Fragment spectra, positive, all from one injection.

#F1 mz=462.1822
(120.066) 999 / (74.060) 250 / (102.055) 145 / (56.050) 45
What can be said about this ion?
The ion is best explained as C16H32NO14+. Eluted at 8.3 min. CE 30.

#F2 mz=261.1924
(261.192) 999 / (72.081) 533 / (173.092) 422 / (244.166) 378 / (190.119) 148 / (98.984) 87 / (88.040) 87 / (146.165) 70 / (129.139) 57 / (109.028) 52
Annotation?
Likely formula C11H24N4O3 ([M+H]+, ion C11H25N4O3+). Confidence 1.00. Eluted at 10.1 min. CE 30.
Candidates for C11H24N4O3 [M+H]+, with the chance of each: NCCCCNCCCNC(=O)C(N)CC(=O)O (in silico), p=16%; not listed, p=84%
Peaks: 72.081 C4H10N+; 88.040 C3H6NO2+; 109.028 C6H5O2+; 129.139 C7H17N2+; 146.165 C7H20N3+; 173.092 C7H13N2O3+ (C4H12N2 lost); 190.119 C7H16N3O3+ (C4H9N lost); 244.166 C11H22N3O3+ (NH3 lost); 261.192 C11H25N4O3+ (precursor)

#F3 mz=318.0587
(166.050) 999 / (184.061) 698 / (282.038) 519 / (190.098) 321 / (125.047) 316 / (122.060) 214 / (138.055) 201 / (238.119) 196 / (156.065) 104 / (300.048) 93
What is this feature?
Likely formula C8H16NO10P ([M+H]+, ion C8H17NO10P+). Confidence 0.97. Eluted at 9.9 min. CE 30.
Peaks: 122.060 C7H8NO+; 125.047 C6H7NO2+•; 138.055 C7H8NO2+; 156.065 C7H10NO3+; 166.050 C8H8NO3+; 282.038 C8H13NO8P+ (2 H2O lost); 300.048 C8H15NO9P+ (H2O lost)

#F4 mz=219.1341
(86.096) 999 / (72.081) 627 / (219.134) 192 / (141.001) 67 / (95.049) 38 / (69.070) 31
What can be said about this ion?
Composition C9H19N2O4+; not identified further. Confidence 1.00. Eluted at 7.9 min. CE 30.
Peaks: 72.081 C4H10N+; 86.096 C5H12N+; 219.134 C9H19N2O4+ (precursor)

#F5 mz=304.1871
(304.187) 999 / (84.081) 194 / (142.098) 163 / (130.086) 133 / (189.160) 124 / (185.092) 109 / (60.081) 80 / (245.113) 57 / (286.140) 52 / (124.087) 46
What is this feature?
Tentative composition C13H26N3O5+. Confidence 0.81. Eluted at 9.6 min. CE 30.
Peaks: 60.081 C3H10N+; 84.081 C5H10N+; 124.087 C6H10N3+; 130.086 C6H12NO2+; 142.098 C6H12N3O+; 185.092 C8H13N2O3+; 189.160 C9H21N2O2+; 245.113 C10H17N2O5+ (C3H9N lost); 304.187 C13H26N3O5+ (precursor)

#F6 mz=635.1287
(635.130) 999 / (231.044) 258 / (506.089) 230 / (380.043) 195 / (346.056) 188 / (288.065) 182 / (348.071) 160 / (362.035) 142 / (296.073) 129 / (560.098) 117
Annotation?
C27H20FN8O10+ fits the precursor and fragments; [M+H]+ of C27H19FN8O10. Structure not assigned. Eluted at 10.1 min. CE 30.
Peaks: 346.056 C16H12NO8+; 348.071 C16H14NO8+; 635.130 C27H20FN8O10+ (precursor)

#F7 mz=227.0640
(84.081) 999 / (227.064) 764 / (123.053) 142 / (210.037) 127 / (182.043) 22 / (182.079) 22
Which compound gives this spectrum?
Likely formula C7H12N2O5 ([M+Na]+, ion C7H12N2NaO5+). Likely class: Carboxylic acids and derivatives. Confidence 1.00. Eluted at 7.7 min. CE 30.
Candidates for C7H12N2O5 [M+Na]+, with the chance of each: 5-amino-2-[(2-hydroxyacetyl)amino]-5-oxopentanoic acid, NC(=O)CCC(NC(=O)CO)C(=O)O (in silico), p=19%; not listed, p=81%
Peaks: 84.081 C5H10N+; 123.053 C4H8N2NaO+; 210.037 C7H9NNaO5+ (NH3 lost); 227.064 C7H12N2NaO5+ (precursor)

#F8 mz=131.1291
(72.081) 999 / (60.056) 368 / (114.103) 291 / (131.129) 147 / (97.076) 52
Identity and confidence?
Composition C5H15N4+; not identified further. Possibly formed in the source. Confidence 1.00. Eluted at 8.9 min. CE 30.
Peaks: 72.081 C4H10N+ (CH5N3 lost); 114.103 C5H12N3+ (NH3 lost); 131.129 C5H15N4+ (precursor)

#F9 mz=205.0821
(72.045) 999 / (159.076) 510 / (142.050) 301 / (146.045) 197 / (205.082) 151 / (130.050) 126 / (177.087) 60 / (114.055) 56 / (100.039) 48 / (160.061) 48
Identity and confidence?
Likely formula C7H12N2O5 ([M+H]+, ion C7H13N2O5+). Likely class: Carboxylic acids and derivatives. Confidence 0.96. Eluted at 10.0 min. CE 30.
Candidates for C7H12N2O5 [M+H]+, with the chance of each: O=CNCCN(CC(=O)O)CC(=O)O (in silico), p=6%; 5-amino-2-(carboxymethylamino)-5-oxopentanoic acid, NC(=O)CCC(NCC(=O)O)C(=O)O, p=5%; not listed, p=89%
Peaks: 72.045 C3H6NO+; 100.039 C4H6NO2+; 114.055 C5H8NO2+ (C2H5NO3 lost); 130.050 C5H8NO3+ (C2H5NO2 lost); 142.050 C6H8NO3+ (CH5NO2 lost); 146.045 C5H8NO4+ (C2H5NO lost); 159.076 C6H11N2O3+ (CH2O2 lost); 160.061 C6H10NO4+ (CH3NO lost); 177.087 C6H13N2O4+ (CO lost); 205.082 C7H13N2O5+ (precursor)

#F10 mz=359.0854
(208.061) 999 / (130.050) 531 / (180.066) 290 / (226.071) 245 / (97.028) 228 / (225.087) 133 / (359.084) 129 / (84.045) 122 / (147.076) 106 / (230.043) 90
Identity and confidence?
Likely formula C10H19N2O10P ([M+H]+, ion C10H20N2O10P+). Confidence 0.97. Eluted at 9.9 min. CE 30.
Candidates for C10H19N2O10P [M+H]+, with the chance of each: NC(=O)CCC(NCC(=O)C(O)C(O)COP(=O)(O)O)C(=O)O (in silico), p=21%; NC(=O)CCC(NC1OC(COP(=O)(O)O)C(O)C1O)C(=O)O, p=5%; not listed, p=74%
Peaks: 84.045 C4H6NO+; 97.028 C5H5O2+; 130.050 C5H8NO3+; 147.076 C5H11N2O3+; 180.066 C9H10NO3+; 230.043 C5H13NO7P+; 359.084 C10H20N2O10P+ (precursor)

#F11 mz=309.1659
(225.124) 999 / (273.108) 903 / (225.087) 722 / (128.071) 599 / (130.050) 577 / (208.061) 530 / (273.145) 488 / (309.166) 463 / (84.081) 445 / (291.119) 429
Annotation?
Likely formula C12H24N2O7 ([M+H]+, ion C12H25N2O7+). Confidence 0.97. Eluted at 9.9 min. CE 30.
Candidates for C12H24N2O7 [M+H]+, with the chance of each: fructosyl-lysine, NC(CCCCNCC(=O)C(O)C(O)C(O)CO)C(=O)O, p=27%; e-Fructoselysine, NC(CCCCNCC1(O)OC(CO)C(O)C1O)C(=O)O, p=4%; not listed, p=69%
Peaks: 84.081 C5H10N+; 128.071 C6H10NO2+; 130.050 C5H8NO3+; 225.087 C10H13N2O4+ (C2H12O3 lost); 225.124 C11H17N2O3+ (CH8O4 lost); 273.145 C12H21N2O5+ (2 H2O lost); 309.166 C12H25N2O7+ (precursor)

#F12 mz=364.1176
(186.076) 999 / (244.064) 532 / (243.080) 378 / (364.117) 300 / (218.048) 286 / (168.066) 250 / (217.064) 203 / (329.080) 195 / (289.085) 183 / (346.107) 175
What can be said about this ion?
Likely formula C13H21N3O7S ([M+H]+, ion C13H22N3O7S+). Confidence 0.92. Eluted at 9.3 min. CE 30.
Peaks: 168.066 C8H10NO3+; 186.076 C8H12NO4+; 217.064 C8H13N2O3S+; 218.048 C8H12NO4S+; 243.080 C10H15N2O3S+; 244.064 C10H14NO4S+; 289.085 C11H17N2O5S+ (C2H5NO2 lost); 329.080 C13H17N2O6S+ (H2O + NH3 lost); 346.107 C13H20N3O6S+ (H2O lost); 364.117 C13H22N3O7S+ (precursor)

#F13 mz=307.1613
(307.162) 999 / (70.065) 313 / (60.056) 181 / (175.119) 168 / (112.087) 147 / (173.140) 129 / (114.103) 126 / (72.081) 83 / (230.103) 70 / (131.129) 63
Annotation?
Likely formula C11H22N4O6 ([M+H]+, ion C11H23N4O6+). Confidence 0.94. Eluted at 9.5 min. CE 30.
Peaks: 70.065 C4H8N+; 72.081 C4H10N+; 112.087 C5H10N3+; 114.103 C5H12N3+; 131.129 C5H15N4+; 173.140 C7H17N4O+; 175.119 C6H15N4O2+; 230.103 C10H16NO5+ (CH7N3O lost); 307.162 C11H23N4O6+ (precursor)

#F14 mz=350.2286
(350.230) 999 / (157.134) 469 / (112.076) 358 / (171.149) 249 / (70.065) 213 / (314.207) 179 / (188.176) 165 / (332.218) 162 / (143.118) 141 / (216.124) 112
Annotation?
Likely formula C15H31N3O6 ([M+H]+, ion C15H32N3O6+). Confidence 0.95. Eluted at 9.5 min. CE 30.
Peaks: 70.065 C4H8N+; 112.076 C6H10NO+; 143.118 C7H15N2O+; 157.134 C8H17N2O+; 171.149 C9H19N2O+; 188.176 C9H22N3O+; 216.124 C10H18NO4+; 314.207 C15H28N3O4+ (2 H2O lost); 332.218 C15H30N3O5+ (H2O lost); 350.230 C15H32N3O6+ (precursor)

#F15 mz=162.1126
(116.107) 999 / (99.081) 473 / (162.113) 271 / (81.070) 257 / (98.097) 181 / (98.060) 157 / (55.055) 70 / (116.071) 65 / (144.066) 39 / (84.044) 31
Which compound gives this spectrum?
Composition C7H16NO3+; not identified further. Confidence 1.00. Eluted at 7.8 min. CE 30.
Peaks: 55.055 C4H7+; 81.070 C6H9+ (CH7NO3 lost); 98.060 C5H8NO+ (C2H8O2 lost); 98.097 C6H12N+ (CH2O2 + H2O lost); 99.081 C6H11O+ (CH5NO2 lost); 116.071 C5H10NO2+ (C2H6O lost); 116.107 C6H14NO+ (CH2O2 lost); 162.113 C7H16NO3+ (precursor)

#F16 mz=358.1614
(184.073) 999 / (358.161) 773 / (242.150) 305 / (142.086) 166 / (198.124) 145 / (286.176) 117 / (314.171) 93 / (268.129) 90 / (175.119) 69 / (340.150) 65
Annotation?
Formula C15H23N3O7 ([M+H]+), rings plus double bonds: 6. No structure assigned. Eluted at 9.6 min. CE 30.
Peaks: 142.086 C7H12NO2+; 184.073 C9H12O4+•; 198.124 C9H16N3O2+; 242.150 C11H20N3O3+; 268.129 C12H18N3O4+ (C3H6O3 lost); 286.176 C13H24N3O4+ (C2O3 lost); 314.171 C14H24N3O5+ (CO2 lost); 340.150 C15H22N3O6+ (H2O lost); 358.161 C15H24N3O7+ (precursor)

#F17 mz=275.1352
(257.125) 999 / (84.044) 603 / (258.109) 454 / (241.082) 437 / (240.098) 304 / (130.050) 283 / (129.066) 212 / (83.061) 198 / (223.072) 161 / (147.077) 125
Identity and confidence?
Likely formula C10H18N4O5 ([M+H]+, ion C10H19N4O5+). Likely class: Carboxylic acids and derivatives. Confidence 0.97. Eluted at 9.3 min. CE 30.
Candidates for C10H18N4O5 [M+H]+, with the chance of each: H-Gln-Gln-OH, NC(=O)CCC(N)C(=O)NC(CCC(N)=O)C(=O)O, p=17%; Glutaminyl-Gamma-glutamate, NC(=O)CCC(N)C(=O)NC(=O)CCC(N)C(=O)O, p=3%; not listed, p=80%
Peaks: 83.061 C4H7N2+; 84.044 C4H6NO+; 129.066 C5H9N2O2+; 130.050 C5H8NO3+; 147.077 C5H11N2O3+; 240.098 C10H14N3O4+ (H2O + NH3 lost); 257.125 C10H17N4O4+ (H2O lost); 258.109 C10H16N3O5+ (NH3 lost)

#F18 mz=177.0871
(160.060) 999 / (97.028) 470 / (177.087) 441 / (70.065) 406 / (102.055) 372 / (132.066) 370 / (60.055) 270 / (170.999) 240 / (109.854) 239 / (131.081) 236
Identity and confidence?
Likely formula C6H12N2O4 ([M+H]+, ion C6H13N2O4+). Confidence 1.00. Eluted at 10.0 min. CE 30.
Peaks: 70.065 C4H8N+; 97.028 C5H5O2+ (CH8N2O2 lost); 102.055 C4H8NO2+ (C2H5NO2 lost); 131.081 C5H11N2O2+ (CH2O2 lost); 132.066 C5H10NO3+ (CH3NO lost); 160.060 C6H10NO4+ (NH3 lost); 177.087 C6H13N2O4+ (precursor)

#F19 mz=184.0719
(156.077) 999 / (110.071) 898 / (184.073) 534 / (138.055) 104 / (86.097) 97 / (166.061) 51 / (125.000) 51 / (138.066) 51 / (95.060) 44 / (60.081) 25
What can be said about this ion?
Not annotated. Eluted at 8.2 min. CE 30.

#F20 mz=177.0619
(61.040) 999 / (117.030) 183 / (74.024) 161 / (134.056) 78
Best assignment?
Composition C4H9N4O4+; not identified further. Confidence 1.00. Eluted at 8.6 min. CE 30.
Peaks: 74.024 C2H4NO2+; 117.030 C3H5N2O3+ (CH4N2O lost); 134.056 C3H8N3O3+ (HNCO lost)

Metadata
Species: Arabidopsis thaliana
MS platform: Thermo Q Exactive HF hybrid Orbitrap
Method: HILIC amide, positive mode
Material: plant tissue
Data set: Arabidopsis Nit1 knockout metabolomics
